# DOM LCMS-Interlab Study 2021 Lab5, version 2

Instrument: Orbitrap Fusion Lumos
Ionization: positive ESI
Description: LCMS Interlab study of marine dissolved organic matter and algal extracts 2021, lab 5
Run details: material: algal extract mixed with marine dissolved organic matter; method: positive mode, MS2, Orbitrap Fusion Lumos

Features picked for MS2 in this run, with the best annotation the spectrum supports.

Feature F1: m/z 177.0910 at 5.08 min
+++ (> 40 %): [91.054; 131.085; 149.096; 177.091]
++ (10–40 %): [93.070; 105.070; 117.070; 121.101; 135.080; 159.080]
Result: Composition C11H13O2+; not identified further. Confidence 1.00.

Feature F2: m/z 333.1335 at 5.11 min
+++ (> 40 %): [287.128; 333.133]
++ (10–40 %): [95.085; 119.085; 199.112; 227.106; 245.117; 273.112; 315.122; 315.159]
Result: Composition C18H21O6+; not identified further. Confidence 0.98.

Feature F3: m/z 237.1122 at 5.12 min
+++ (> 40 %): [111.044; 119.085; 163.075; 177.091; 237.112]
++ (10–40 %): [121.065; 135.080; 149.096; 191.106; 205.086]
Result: Composition C13H17O4+; not identified further. Confidence 1.00.

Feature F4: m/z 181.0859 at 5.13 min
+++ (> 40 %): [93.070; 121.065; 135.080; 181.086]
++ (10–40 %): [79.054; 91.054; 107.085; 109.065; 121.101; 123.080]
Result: Composition C10H13O3+; not identified further. Confidence 1.00.

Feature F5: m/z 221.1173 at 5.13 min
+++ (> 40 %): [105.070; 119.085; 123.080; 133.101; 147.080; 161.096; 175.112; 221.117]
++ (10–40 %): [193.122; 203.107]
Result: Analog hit: artemisinin | CC1CCC2C(C)C(=O)OC3OC4(C)CCC1C32OO4 | [M+H-2H2O]+ | delta -26.0157 | -C2H2. That gives C13H17O3+. The scaffold is a hypothesis.

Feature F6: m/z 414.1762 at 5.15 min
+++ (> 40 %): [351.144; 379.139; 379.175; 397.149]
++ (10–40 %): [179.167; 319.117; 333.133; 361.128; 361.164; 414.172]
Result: Composition C19H28NO9+; not identified further. Confidence 1.00.

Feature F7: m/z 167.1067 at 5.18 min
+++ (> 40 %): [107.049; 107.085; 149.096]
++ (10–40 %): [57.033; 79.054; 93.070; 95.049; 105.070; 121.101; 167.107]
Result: Composition C10H15O2+; not identified further. May be an in-source fragment. Confidence 1.00.

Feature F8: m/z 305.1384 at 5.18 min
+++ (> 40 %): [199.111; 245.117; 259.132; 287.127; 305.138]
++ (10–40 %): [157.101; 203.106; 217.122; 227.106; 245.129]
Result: Composition C17H21O5+; not identified further. Confidence 1.00.

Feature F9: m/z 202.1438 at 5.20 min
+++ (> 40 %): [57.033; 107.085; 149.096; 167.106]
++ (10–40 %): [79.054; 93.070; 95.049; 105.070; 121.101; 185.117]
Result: C10H20NO3+; most likely C10H16O3 as [M+NH4]+. No structure assigned. Likely class: Lactones. Confidence 0.96.
Structure candidates for C10H16O3 [M+NH4]+, most likely first: CC(=O)CCCCC1CCC(=O)O1 (in silico), p=17% | CC(=O)CCC1CC(=O)OC1(C)C, p=3% | 6,6-dimethyl-5-(2-oxopropyl)oxan-2-one, CC(=O)CC1CCC(=O)OC1(C)C, p=3% | other, p=77%

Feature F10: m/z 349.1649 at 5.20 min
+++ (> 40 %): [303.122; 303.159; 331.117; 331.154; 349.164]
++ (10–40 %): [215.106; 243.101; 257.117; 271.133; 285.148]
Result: Composition C19H25O6+; not identified further. Confidence 1.00.

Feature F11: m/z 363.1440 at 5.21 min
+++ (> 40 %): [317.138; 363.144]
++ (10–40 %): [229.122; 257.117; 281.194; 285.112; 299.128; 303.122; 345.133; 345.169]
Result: Composition C19H23O7+; not identified further. Confidence 1.00.

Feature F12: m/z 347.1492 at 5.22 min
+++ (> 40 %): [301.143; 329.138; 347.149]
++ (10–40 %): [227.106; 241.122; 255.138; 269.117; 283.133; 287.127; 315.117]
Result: Composition C19H23O6+; not identified further. Confidence 1.00.

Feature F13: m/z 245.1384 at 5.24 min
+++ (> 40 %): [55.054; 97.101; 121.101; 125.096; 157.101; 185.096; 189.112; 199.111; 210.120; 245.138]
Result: Composition C12H21O5+; not identified further. Confidence 1.00.

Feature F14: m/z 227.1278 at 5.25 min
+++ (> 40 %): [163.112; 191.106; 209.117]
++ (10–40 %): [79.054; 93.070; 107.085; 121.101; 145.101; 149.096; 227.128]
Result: Composition C12H19O4+; not identified further. Confidence 1.00.

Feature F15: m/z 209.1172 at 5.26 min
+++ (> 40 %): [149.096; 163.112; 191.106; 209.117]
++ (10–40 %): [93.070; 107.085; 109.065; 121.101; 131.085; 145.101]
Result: Composition C12H17O3+; not identified further. Confidence 1.00.

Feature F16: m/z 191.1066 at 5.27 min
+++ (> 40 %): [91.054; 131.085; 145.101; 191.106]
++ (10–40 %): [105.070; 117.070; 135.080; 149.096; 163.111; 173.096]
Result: Composition C12H15O2+; not identified further. Confidence 1.00.

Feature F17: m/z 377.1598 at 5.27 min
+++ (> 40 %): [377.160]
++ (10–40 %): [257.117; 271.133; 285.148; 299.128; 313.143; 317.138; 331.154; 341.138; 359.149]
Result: C20H25O7+; most likely C20H24O7 as [M+H]+. No structure assigned. Confidence 0.73.

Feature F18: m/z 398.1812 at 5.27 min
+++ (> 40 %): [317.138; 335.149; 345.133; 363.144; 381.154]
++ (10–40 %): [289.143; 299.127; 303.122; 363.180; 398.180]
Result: Composition C19H28NO8+; not identified further. Confidence 1.00.

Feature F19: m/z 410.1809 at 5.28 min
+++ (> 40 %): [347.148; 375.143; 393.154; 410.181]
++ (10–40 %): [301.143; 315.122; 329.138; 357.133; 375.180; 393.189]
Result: Composition C20H28NO8+; not identified further. Confidence 0.97.

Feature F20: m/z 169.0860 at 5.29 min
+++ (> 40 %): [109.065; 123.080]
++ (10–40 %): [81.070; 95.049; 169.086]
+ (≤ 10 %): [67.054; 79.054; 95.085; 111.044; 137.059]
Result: Composition C9H13O3+; not identified further. Confidence 1.00.

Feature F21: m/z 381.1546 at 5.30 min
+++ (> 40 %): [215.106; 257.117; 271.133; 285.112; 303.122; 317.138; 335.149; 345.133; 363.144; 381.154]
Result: Composition C19H25O8+; not identified further. Confidence 1.00.

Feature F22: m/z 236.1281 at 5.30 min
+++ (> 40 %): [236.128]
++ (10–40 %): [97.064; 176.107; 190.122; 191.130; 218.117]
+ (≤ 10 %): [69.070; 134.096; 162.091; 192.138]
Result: Composition C13H18NO3+; not identified further. Confidence 1.00.

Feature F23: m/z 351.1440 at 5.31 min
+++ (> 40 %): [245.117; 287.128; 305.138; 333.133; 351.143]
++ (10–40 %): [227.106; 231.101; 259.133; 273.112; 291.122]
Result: C18H23O7+; most likely C18H22O7 as [M+H]+. No structure assigned. Confidence 0.86.

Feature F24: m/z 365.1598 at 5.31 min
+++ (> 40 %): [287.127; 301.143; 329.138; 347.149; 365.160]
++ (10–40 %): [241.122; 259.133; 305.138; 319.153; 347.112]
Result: C19H25O7+; most likely C19H24O7 as [M+H]+. No structure assigned. Confidence 0.95.

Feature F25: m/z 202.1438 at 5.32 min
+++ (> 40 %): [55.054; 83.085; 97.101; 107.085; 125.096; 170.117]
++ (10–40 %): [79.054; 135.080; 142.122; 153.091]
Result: Composition C10H20NO3+; not identified further. Likely class: Fatty Acyls. Confidence 1.00.

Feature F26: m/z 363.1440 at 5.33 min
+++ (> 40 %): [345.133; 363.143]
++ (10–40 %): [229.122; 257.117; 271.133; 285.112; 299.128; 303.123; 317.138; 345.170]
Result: Composition C19H23O7+; not identified further. Confidence 1.00.

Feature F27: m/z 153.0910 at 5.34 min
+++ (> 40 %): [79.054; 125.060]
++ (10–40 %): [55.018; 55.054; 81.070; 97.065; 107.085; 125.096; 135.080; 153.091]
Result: Composition C9H13O2+; not identified further. May be an in-source fragment. Confidence 1.00.

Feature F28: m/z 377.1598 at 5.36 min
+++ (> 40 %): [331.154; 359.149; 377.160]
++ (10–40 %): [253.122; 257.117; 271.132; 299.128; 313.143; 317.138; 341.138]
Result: Composition C20H25O7+; not identified further. Confidence 1.00.

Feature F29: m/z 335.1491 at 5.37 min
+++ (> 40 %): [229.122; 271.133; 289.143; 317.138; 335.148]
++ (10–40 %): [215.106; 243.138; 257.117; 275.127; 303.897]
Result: Composition C18H23O6+; not identified further. Confidence 1.00.

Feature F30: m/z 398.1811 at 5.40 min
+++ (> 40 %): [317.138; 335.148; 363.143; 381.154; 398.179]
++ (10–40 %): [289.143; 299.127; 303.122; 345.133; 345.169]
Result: C19H28NO8+; most likely C19H24O8 as [M+NH4]+. No structure assigned. Confidence 0.97.
